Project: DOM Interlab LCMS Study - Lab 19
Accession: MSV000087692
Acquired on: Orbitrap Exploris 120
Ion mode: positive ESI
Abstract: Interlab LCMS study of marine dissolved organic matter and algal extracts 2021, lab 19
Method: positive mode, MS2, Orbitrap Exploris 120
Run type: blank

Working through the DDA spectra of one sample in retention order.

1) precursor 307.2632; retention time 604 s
55.054; 11 C4H7+ / 57.070; 11 C4H9+ / 69.070; 57 C5H9+
71.085; 14 C5H11+ / 81.070; 25 C6H9+ / 83.086; 49 C6H11+
85.065; 18 C5H9O+ / 95.085; 51 C7H11+ / 97.065; 38 C6H9O+
97.101; 49 C7H13+ / 107.085; 25 C8H11+ / 109.065; 11 C7H9O+ loss of C13H26O
109.101; 100 C8H13+ loss of C12H22O2 / 111.080; 10 C7H11O+ loss of C13H24O / 119.085; 15 C9H11+ loss of C11H24O2
121.101; 30 / 123.080; 32 / 123.117; 57
125.096; 21 / 133.101; 12 C10H13+ loss of C10H22O2 / 135.117; 19 C10H15+ loss of C10H20O2
137.096; 11 / 137.132; 18 C10H17+ loss of C10H18O2 / 149.132; 18 C11H17+ loss of C9H18O2
151.148; 12 C11H19+ loss of C9H16O2 / 163.112; 10 C11H15O+ loss of C9H20O / 202.078; 27
307.263; 61 precursor
Identity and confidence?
Ion C20H35O2+, likely [M+H]+ of C20H34O2; structure open.

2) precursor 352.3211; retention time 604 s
55.054; 14 C4H7+ / 57.070; 20 C4H9+ / 67.054; 41 C5H7+
69.070; 31 C5H9+ / 71.086; 17 C5H11+ / 81.070; 82 C6H9+
83.086; 35 C6H11+ / 93.070; 12 C7H9+ / 95.086; 100 C7H11+
97.065; 44 C6H9O+ / 97.101; 19 C7H13+ / 99.044; 13 C5H7O2+
101.060; 27 C5H9O2+ / 107.085; 13 C8H11+ / 109.101; 60 C8H13+
113.060; 16 C6H9O2+ / 115.075; 13 C6H11O2+ / 121.101; 21
123.080; 24 / 123.117; 33 / 131.070; 16
135.117; 15 C10H15+ / 137.132; 16 C10H17+ / 141.127; 14 C9H17O+
202.078; 31 / 317.284; 23 C22H37O+ loss of H2O + NH3 / 335.295; 98 C22H39O2+ loss of NH3
352.321; 21 precursor
Best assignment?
Ion formula C22H42NO2+; adduct and structure open. Class: Fatty Acyls.

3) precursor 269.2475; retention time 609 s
55.054; 10 C4H7+ / 57.070; 7 C4H9+ / 69.070; 81 C5H9+
81.070; 22 C6H9+ loss of C11H24O2 / 83.086; 37 C6H11+ loss of C11H22O2 / 85.065; 17 C5H9O+ loss of C12H24O
95.085; 41 C7H11+ loss of C10H22O2 / 97.101; 24 C7H13+ loss of C10H20O2 / 99.080; 7 C6H11O+ loss of C11H22O
107.085; 19 C8H11+ loss of C9H22O2 / 109.101; 100 C8H13+ loss of C9H20O2 / 111.117; 32 C8H15+ loss of C9H18O2
121.101; 25 / 123.080; 8 / 123.117; 79
125.096; 7 / 127.112; 23 C8H15O+ loss of C9H18O / 135.117; 22 C10H15+ loss of C7H18O2
137.132; 45 C10H17+ loss of C7H16O2 / 149.132; 28 / 151.148; 15 C11H19+ loss of C6H14O2
163.148; 23 / 177.164; 14 / 191.179; 25 C14H23+ loss of C3H10O2
193.195; 8 C14H25+ loss of C3H8O2 / 202.078; 19 / 233.226; 14 C17H29+ loss of 2 H2O
269.247; 12 precursor
What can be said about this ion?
Ion C17H33O2+, likely [M+H]+ of C17H32O2; structure open.
Chance of each structure for C17H32O2 [M+H]+: 16% CC(O)CC1C(C)(O)CCC2C(C)(C)CCCC21C | 84% not listed

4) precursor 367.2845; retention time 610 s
69.070; 30 C5H9+ / 81.070; 13 C6H9+ / 83.086; 20 C6H11+
95.086; 28 C7H11+ / 97.101; 12 C7H13+ / 107.085; 13 C8H11+
109.101; 51 C8H13+ / 111.080; 15 C7H11O+ / 111.117; 17 C8H15+
113.060; 13 C6H9O2+ / 121.101; 28 / 123.080; 16
123.117; 22 / 135.117; 12 C10H15+ / 137.096; 47
151.112; 14 C10H15O+ / 155.107; 25 C9H15O2+ / 177.127; 13 C12H17O+ loss of C10H22O3
179.143; 11 C12H19O+ loss of C10H20O3 / 202.078; 29 / 219.174; 17 C15H23O+ loss of C7H16O3
221.190; 13 C15H25O+ loss of C7H14O3 / 237.185; 13 C15H25O2+ loss of C7H14O2 / 303.268; 40 C21H35O+ loss of CH2O2 + H2O
321.279; 21 C21H37O2+ loss of CH2O2 / 331.263; 100 C22H35O2+ loss of 2 H2O / 349.274; 38 C22H37O3+ loss of H2O
350.277; 13
What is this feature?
Ion formula C22H39O4+; adduct and structure open.

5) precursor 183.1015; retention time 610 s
43.018; 9 C2H3O+ loss of C8H12O2 / 57.034; 5 C3H5O+ loss of C7H10O2 / 81.070; 7 C6H9+ loss of C4H6O3
83.086; 4 C6H11+ loss of C4H4O3 / 95.086; 37 C7H11+ loss of C3H4O3 / 97.065; 4 C6H9O+ loss of C4H6O2
107.085; 6 C8H11+ loss of C2H4O3 / 109.065; 9 C7H9O+ loss of C3H6O2 / 109.101; 12 C8H13+ loss of C2H2O3
113.060; 16 C6H9O2+ loss of C4H6O / 113.964; 19 / 119.086; 9 C9H11+ loss of CH2O2 + H2O
121.101; 6 / 123.080; 100 / 123.117; 14
125.060; 12 C7H9O2+ loss of C3H6O / 125.096; 7 / 131.974; 4
137.096; 23 / 141.959; 5 / 147.080; 5 C10H11O+ loss of 2 H2O
154.990; 8 / 165.091; 16 C10H13O2+ loss of H2O / 183.102; 21 precursor
Which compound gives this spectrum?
Ion C10H15O3+, likely [M+H]+ of C10H14O3; structure open.

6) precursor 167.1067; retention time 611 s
43.018; 27 C2H3O+ loss of C8H12O / 69.033; 10 C4H5O+ loss of C6H10O / 69.070; 10 C5H9+ loss of C5H6O2
79.054; 10 C6H7+ loss of C4H8O2 / 81.070; 22 C6H9+ loss of C4H6O2 / 83.086; 10 C6H11+ loss of C4H4O2
85.065; 8 C5H9O+ loss of C5H6O / 93.070; 29 C7H9+ loss of C3H6O2 / 95.085; 18 C7H11+ loss of C3H4O2
97.065; 20 C6H9O+ loss of C4H6O / 105.070; 8 C8H9+ loss of C2H6O2 / 107.085; 58 C8H11+ loss of C2H4O2
109.065; 64 C7H9O+ loss of C3H6O / 109.101; 12 C8H13+ loss of C2H2O2 / 111.044; 30 C6H7O2+ loss of C4H8
111.080; 14 C7H11O+ loss of C3H4O / 121.065; 31 C8H9O+ loss of C2H6O / 121.101; 100
123.080; 19 / 123.117; 32 / 125.060; 25 C7H9O2+ loss of C3H6
125.096; 34 / 139.075; 8 C8H11O2+ loss of C2H4 / 139.112; 44 C9H15O+ loss of CO
149.060; 16 / 149.096; 46 C10H13O+ loss of H2O / 149.133; 13
167.107; 93 precursor
What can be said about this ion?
Ion formula C10H15O2+; adduct and structure open.

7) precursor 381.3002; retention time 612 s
69.070; 49 C5H9+ / 81.070; 26 C6H9+ / 83.086; 35 C6H11+
95.086; 69 C7H11+ / 97.065; 46 C6H9O+ / 97.101; 21 C7H13+
99.044; 22 C5H7O2+ / 101.060; 18 C5H9O2+ / 107.085; 32 C8H11+
109.065; 22 C7H9O+ / 109.101; 100 C8H13+ / 111.080; 22 C7H11O+
113.060; 21 C6H9O2+ / 119.085; 18 C9H11+ / 121.101; 45
123.042; 19 / 123.080; 55 / 123.117; 47
135.117; 35 C10H15+ / 137.096; 36 / 137.132; 29 C10H17+
149.132; 29 C11H17+ / 151.148; 32 C11H19+ / 202.078; 27
209.078; 19 / 321.279; 22 C21H37O2+ loss of C2H4O2 / 345.279; 21 C23H37O2+ loss of 2 H2O
363.289; 64 C23H39O3+ loss of H2O
What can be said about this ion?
Ion formula C23H41O4+; adduct and structure open.

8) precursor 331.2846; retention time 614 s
55.054; 24 C4H7+ / 57.070; 73 C4H9+ / 69.070; 40 C5H9+
71.086; 61 C5H11+ / 81.070; 60 C6H9+ / 83.086; 49 C6H11+
85.101; 40 C6H13+ / 95.086; 100 C7H11+ / 97.065; 72 C6H9O+
99.044; 34 C5H7O2+ / 99.080; 27 C6H11O+ / 101.060; 53 C5H9O2+
107.085; 38 C8H11+ / 109.065; 65 C7H9O+ / 109.101; 81 C8H13+
111.044; 40 C6H7O2+ / 111.080; 28 C7H11O+ / 113.060; 69 C6H9O2+
119.085; 27 C9H11+ / 121.101; 52 / 123.080; 58
123.117; 55 / 135.117; 24 C10H15+ loss of C9H24O4 / 137.096; 31
149.132; 26 C11H17+ loss of C8H22O4 / 169.086; 80 / 202.078; 68
313.274; 56 C19H37O3+ loss of H2O
Best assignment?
Ion C19H39O4+, likely [M+H]+ of C19H38O4; structure open.

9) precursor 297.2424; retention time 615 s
57.070; 15 C4H9+ / 69.070; 36 C5H9+ / 71.086; 14 C5H11+
81.070; 26 C6H9+ / 83.086; 24 C6H11+ / 93.070; 14 C7H9+
95.085; 47 C7H11+ / 97.065; 19 C6H9O+ / 107.085; 22 C8H11+ loss of C10H22O3
109.101; 79 C8H13+ loss of C10H20O3 / 111.044; 15 C6H7O2+ loss of C12H26O / 111.080; 19 C7H11O+ loss of C11H22O2
111.117; 15 C8H15+ loss of C10H18O3 / 113.060; 14 C6H9O2+ loss of C12H24O / 121.101; 36
123.080; 27 / 123.117; 34 / 125.096; 14
135.117; 22 C10H15+ loss of C8H18O3 / 137.096; 45 / 139.112; 22 C9H15O+ loss of C9H18O2
149.132; 33 C11H17+ loss of C7H16O3 / 202.078; 27 / 203.179; 15 C15H23+ loss of C3H10O3
243.211; 14 C18H27+ loss of 3 H2O / 261.221; 19 C18H29O+ loss of 2 H2O / 279.232; 100 C18H31O2+ loss of H2O
297.242; 25 precursor
What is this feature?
Ion formula C18H33O3+; adduct and structure open.

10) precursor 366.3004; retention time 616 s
55.054; 15 C4H7+ / 57.070; 29 C4H9+ / 67.054; 17 C5H7+
69.070; 40 C5H9+ / 71.086; 18 C5H11+ / 81.070; 36 C6H9+
83.086; 24 C6H11+ / 93.070; 16 C7H9+ / 95.085; 51 C7H11+
97.065; 45 C6H9O+ / 97.101; 19 C7H13+ / 101.060; 22 C5H9O2+
107.085; 18 C8H11+ / 109.101; 42 C8H13+ / 113.060; 17 C6H9O2+
121.101; 30 / 123.080; 29 / 123.117; 26
131.070; 20 C6H11O3+ / 135.117; 17 C10H15+ / 137.096; 15
149.133; 15 C11H17+ / 202.078; 33 / 303.268; 43 C21H35O+ loss of CH5NO2
321.279; 17 C21H37O2+ loss of CH3NO / 331.263; 54 C22H35O2+ loss of H2O + NH3 / 348.289; 23 C22H38NO2+ loss of H2O
349.274; 100 C22H37O3+ loss of NH3
Which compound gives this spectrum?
Ion formula C22H40NO3+; adduct and structure open.

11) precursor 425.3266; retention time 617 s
69.070; 42 C5H9+ / 81.070; 16 C6H9+ / 83.086; 35 C6H11+
95.085; 42 C7H11+ / 97.065; 32 C6H9O+ / 97.101; 24 C7H13+
107.085; 21 C8H11+ / 109.101; 100 C8H13+ / 111.080; 21 C7H11O+
111.117; 20 C8H15+ / 113.060; 21 C6H9O2+ / 121.101; 28
123.042; 25 / 123.080; 29 / 123.117; 29
125.096; 16 / 137.096; 54 / 137.132; 15 C10H17+
149.133; 18 C11H17+ / 151.148; 26 C11H19+ / 155.107; 37 C9H15O2+
179.143; 16 C12H19O+ / 202.078; 47 / 319.300; 17 C22H39O+ loss of C3H6O4
361.310; 32 C24H41O2+ loss of CH2O2 + H2O / 371.294; 28 C25H39O2+ loss of 3 H2O / 379.321; 17 C24H43O3+ loss of CH2O2
389.305; 52 C25H41O3+ loss of 2 H2O
Which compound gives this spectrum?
Ion C25H45O5+, likely [M+H]+ of C25H44O5; structure open.

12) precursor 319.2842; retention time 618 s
57.070; 44 C4H9+ / 59.049; 8 C3H7O+ / 69.070; 6 C5H9+
71.086; 37 C5H11+ / 81.070; 5 C6H9+ / 83.086; 5 C6H11+
85.101; 27 C6H13+ / 89.060; 100 / 95.085; 9 C7H11+
97.065; 12 C6H9O+ / 99.044; 5 C5H7O2+ / 101.060; 4 C5H9O2+
107.070; 5 C4H11O3+ / 107.085; 4 C8H11+ / 109.065; 4 C7H9O+
109.101; 12 C8H13+ / 113.060; 7 C6H9O2+ / 121.101; 6
123.080; 10 / 123.117; 8 / 130.086; 11
133.086; 16 / 137.096; 5 / 149.132; 6 C11H17+ loss of C7H22O4
151.096; 32 C6H15O4+ loss of C12H24 / 202.078; 18
Which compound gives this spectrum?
Ion formula C18H39O4+; adduct and structure open.

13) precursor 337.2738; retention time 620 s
69.070; 32 C5H9+ / 81.070; 12 C6H9+ / 83.086; 22 C6H11+
85.065; 11 / 95.085; 38 C7H11+ / 97.065; 10 C6H9O+
97.101; 14 C7H13+ / 107.085; 15 C8H11+ / 109.065; 11 C7H9O+
109.101; 57 C8H13+ / 111.044; 8 / 111.080; 8 C7H11O+
111.117; 12 C8H15+ / 113.060; 9 / 121.101; 29
123.080; 16 / 123.117; 33 / 125.096; 13
135.117; 16 C10H15+ / 137.096; 14 / 137.132; 12 C10H17+
149.132; 21 C11H17+ loss of C10H20O3 / 151.148; 22 C11H19+ loss of C10H18O3 / 163.148; 8 C12H19+ loss of C9H18O3
191.179; 20 C14H23+ loss of C7H14O3 / 202.078; 14 / 319.263; 14 C21H35O2+ loss of H2O
337.274; 100 precursor
What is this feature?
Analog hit: FA 18:3;O | [M+H]+ | delta +42.0470 | +C3H6. Ion C21H37O3+, neutral C21H36O3. The link is tentative.

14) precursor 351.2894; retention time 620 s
57.070; 23 C4H9+ / 69.070; 79 C5H9+ / 71.086; 20 C5H11+
81.070; 34 C6H9+ / 83.086; 50 C6H11+ / 95.085; 75 C7H11+
97.065; 32 C6H9O+ / 97.101; 37 C7H13+ / 101.060; 20 C5H9O2+
107.085; 29 C8H11+ / 109.065; 19 C7H9O+ / 109.101; 100 C8H13+
111.080; 31 C7H11O+ / 111.117; 30 C8H15+ / 113.060; 26 C6H9O2+
121.101; 51 / 123.080; 74 / 123.117; 74
135.117; 25 C10H15+ / 137.096; 82 / 137.132; 23 C10H17+
149.132; 19 C11H17+ / 151.112; 21 C10H15O+ / 151.148; 21 C11H19+
155.107; 36 C9H15O2+ loss of C13H24O / 202.078; 33 / 305.284; 48 C21H37O+ loss of CH2O2
333.279; 30 C22H37O2+ loss of H2O
Annotation?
Ion formula C22H39O3+; adduct and structure open.

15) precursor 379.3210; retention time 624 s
69.070; 34 C5H9+ / 81.070; 12 C6H9+ / 83.086; 28 C6H11+
85.065; 10 C5H9O+ / 95.085; 40 C7H11+ / 97.065; 17 C6H9O+
97.101; 17 C7H13+ / 99.044; 12 / 107.085; 21 C8H11+
109.101; 100 C8H13+ / 111.080; 13 C7H11O+ / 111.117; 11 C8H15+
113.060; 16 / 119.085; 10 C9H11+ / 121.101; 22
123.080; 23 / 123.117; 34 / 125.096; 13
135.117; 15 C10H15+ / 137.096; 32 / 137.132; 13 C10H17+
149.132; 24 C11H17+ / 151.148; 18 / 155.107; 22
163.148; 11 C12H19+ / 202.078; 17 / 361.310; 18 C24H41O2+ loss of H2O
379.321; 10 precursor
Which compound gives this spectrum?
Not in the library, but it fragments like tCFA15 (CC1=C(CCCCCCCCCCCCCCCO)C(C)(C)CCC1=O) offset by +13.9793 = +O -H2. So [M+H]+ of C24H42O3. The scaffold is a hypothesis.

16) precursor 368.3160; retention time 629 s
57.070; 61 C4H9+ / 67.054; 33 C5H7+ / 69.070; 28 C5H9+
71.086; 51 C5H11+ / 81.070; 67 C6H9+ / 83.086; 32 C6H11+
93.070; 25 C7H9+ / 95.086; 57 C7H11+ / 97.065; 20 C6H9O+
97.101; 20 C7H13+ / 107.086; 23 C8H11+ / 109.101; 41 C8H13+
121.101; 31 / 123.117; 26 / 133.101; 16 C10H13+
135.117; 19 C10H15+ / 141.127; 41 C9H17O+ / 163.148; 18 C12H19+
175.148; 28 C13H19+ loss of C9H23NO3 / 193.159; 28 C13H21O+ loss of C9H21NO2 / 202.078; 42
211.169; 34 C13H23O2+ loss of C9H19NO / 226.180; 42 C13H24NO2+ loss of C9H18O / 228.196; 23 C13H26NO2+ loss of C9H16O
315.268; 14 C22H35O+ loss of 2 H2O + NH3 / 333.279; 100 C22H37O2+ loss of H2O + NH3 / 350.305; 20 C22H40NO2+ loss of H2O
351.290; 18 C22H39O3+ loss of NH3
Which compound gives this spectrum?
Ion C22H42NO3+, likely [M+H]+ of C22H41NO3; structure open.

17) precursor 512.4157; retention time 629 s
57.070; 22 C4H9+ / 59.049; 7 C3H7O+ / 69.070; 6 C5H9+
71.086; 25 C5H11+ / 73.065; 9 C4H9O+ / 85.101; 20 C6H13+
89.060; 100 C4H9O2+ / 95.086; 6 C7H11+ / 97.065; 14 C6H9O+
97.101; 4 C7H13+ / 99.044; 9 C5H7O2+ / 101.060; 6 C5H9O2+
109.101; 6 C8H13+ / 113.060; 6 C6H9O2+ / 117.091; 4 C6H13O2+
123.042; 4 / 123.080; 9 / 130.086; 7
133.086; 55 C6H13O3+ / 177.112; 15 C8H17O4+ / 202.078; 23
257.247; 6 C16H33O2+ / 327.201; 10 C14H31O8+ loss of C12H27N / 495.389; 17 C26H55O8+ loss of NH3
What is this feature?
Ion formula C26H58NO8+; adduct and structure open.

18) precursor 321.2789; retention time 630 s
69.070; 34 C5H9+ / 81.070; 15 C6H9+ / 83.086; 19 C6H11+
95.086; 29 C7H11+ / 97.065; 11 C6H9O+ / 97.101; 11 C7H13+
107.085; 15 C8H11+ / 109.101; 60 C8H13+ / 111.080; 14 C7H11O+
111.117; 9 C8H15+ / 113.060; 8 C6H9O2+ / 121.101; 31
123.080; 11 / 123.117; 33 / 135.117; 14 C10H15+ loss of C11H22O2
137.096; 76 / 139.112; 25 C9H15O+ loss of C12H22O / 149.132; 22 C11H17+ loss of C10H20O2
151.112; 18 C10H15O+ loss of C11H22O / 151.148; 15 C11H19+ loss of C10H18O2 / 163.148; 14 C12H19+ loss of C9H18O2
177.127; 10 C12H17O+ loss of C9H20O / 179.143; 18 C12H19O+ loss of C9H18O / 193.159; 9 C13H21O+ loss of C8H16O
202.078; 17 / 235.206; 10 C16H27O+ loss of C5H10O / 303.268; 16 C21H35O+ loss of H2O
321.279; 100 precursor
Best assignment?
Ion formula C21H37O2+; adduct and structure open.

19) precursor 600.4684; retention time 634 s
71.086; 21 C5H11+ / 73.065; 8 C4H9O+ / 85.101; 15 C6H13+
87.044; 7 C4H7O2+ / 89.060; 100 C4H9O2+ / 97.101; 4 C7H13+
117.091; 7 C6H13O2+ / 133.086; 54 C6H13O3+ / 177.112; 17 C8H17O4+
202.078; 9 / 215.128; 5 / 257.247; 6 C16H33O2+
301.274; 4 C18H37O3+ / 311.295; 6 / 583.442; 9 C30H63O10+ loss of NH3
Best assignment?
Formula C30H62O10, ion [M+NH4]+. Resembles Polidocanol (CCCCCCCCCCCCOCCOCCOCCOCCOCCOCCOCCOCCOCCO) but not peak for peak; possibly an isomer. Chain, branch and double-bond positions are not determined.

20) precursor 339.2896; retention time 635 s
57.070; 12 C4H9+ / 69.070; 48 C5H9+ / 81.070; 21 C6H9+
83.086; 29 C6H11+ / 95.086; 51 C7H11+ / 97.101; 28 C7H13+
107.086; 16 C8H11+ / 109.101; 71 C8H13+ / 111.080; 28 C7H11O+
111.117; 21 C8H15+ / 121.101; 32 / 123.080; 10
123.117; 46 / 127.112; 13 C8H15O+ / 135.117; 20 C10H15+
137.096; 33 / 137.132; 19 C10H17+ / 139.112; 17 C9H15O+
149.132; 28 C11H17+ loss of C10H22O3 / 151.148; 51 C11H19+ loss of C10H20O3 / 163.148; 19 C12H19+ loss of C9H20O3
167.143; 14 C11H19O+ loss of C10H20O2 / 179.143; 12 C12H19O+ loss of C9H20O2 / 191.179; 20 C14H23+ loss of C7H16O3
202.078; 32 / 303.268; 18 C21H35O+ loss of 2 H2O / 321.279; 100 C21H37O2+ loss of H2O
339.289; 9 precursor
Which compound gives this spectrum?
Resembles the [M+H]+ spectrum of FA 18:1 (m/z 283.2632); the precursor differs by +C3H4O. Ion C21H39O3+, neutral C21H38O3. The link is tentative.

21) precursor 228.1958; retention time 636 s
55.054; 15 C4H7+ loss of C9H19NO2 / 67.054; 24 C5H7+ loss of C8H19NO2 / 69.070; 19 C5H9+ loss of C8H17NO2
71.049; 5 C4H7O+ loss of C9H19NO / 81.070; 40 C6H9+ loss of C7H17NO2 / 83.085; 43 C6H11+ loss of C7H15NO2
85.065; 7 C5H9O+ loss of C8H17NO / 93.070; 10 C7H9+ loss of C6H17NO2 / 95.085; 100 C7H11+ loss of C6H15NO2
97.065; 8 C6H9O+ loss of C7H17NO / 97.101; 28 C7H13+ loss of C6H13NO2 / 107.085; 7 C8H11+ loss of C5H15NO2
109.101; 63 C8H13+ loss of C5H13NO2 / 111.080; 10 C7H11O+ loss of C6H15NO / 119.085; 13 C9H11+ loss of C4H15NO2
123.080; 6 / 123.117; 9 / 133.101; 16 C10H13+ loss of C3H13NO2
137.096; 9 / 147.117; 9 C11H15+ loss of C2H11NO2 / 149.132; 6 C11H17+ loss of C2H9NO2
151.112; 5 C10H15O+ loss of C3H11NO / 151.148; 10 C11H19+ loss of C2H7NO2 / 175.148; 58 C13H19+ loss of 2 H2O + NH3
193.159; 29 C13H21O+ loss of H2O + NH3 / 202.078; 11 / 211.169; 11 C13H23O2+ loss of NH3
228.196; 14 precursor
Best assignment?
Ion formula C13H26NO2+; adduct and structure open.

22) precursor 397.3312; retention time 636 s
57.070; 8 C4H9+ / 69.070; 27 C5H9+ / 71.086; 8 C5H11+
81.070; 16 C6H9+ / 83.086; 26 C6H11+ / 85.065; 8 C5H9O+
95.085; 42 C7H11+ / 97.065; 9 C6H9O+ / 97.101; 18 C7H13+
107.085; 8 C8H11+ / 109.101; 100 C8H13+ / 111.117; 17 C8H15+
121.101; 12 / 123.042; 7 / 123.080; 8
123.117; 36 / 125.096; 8 / 127.112; 9 C8H15O+
135.117; 7 C10H15+ / 137.132; 20 C10H17+ / 149.132; 10 C11H17+
151.148; 41 C11H19+ / 191.179; 10 C14H23+ / 202.078; 21
209.078; 8 / 333.315; 8 / 361.310; 7 C24H41O2+ loss of 2 H2O
379.322; 8
What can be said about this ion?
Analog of FA 22:1; mass difference +58.0055, +C2H2O2. Ion C24H45O4+, neutral C24H44O4. The link is tentative.
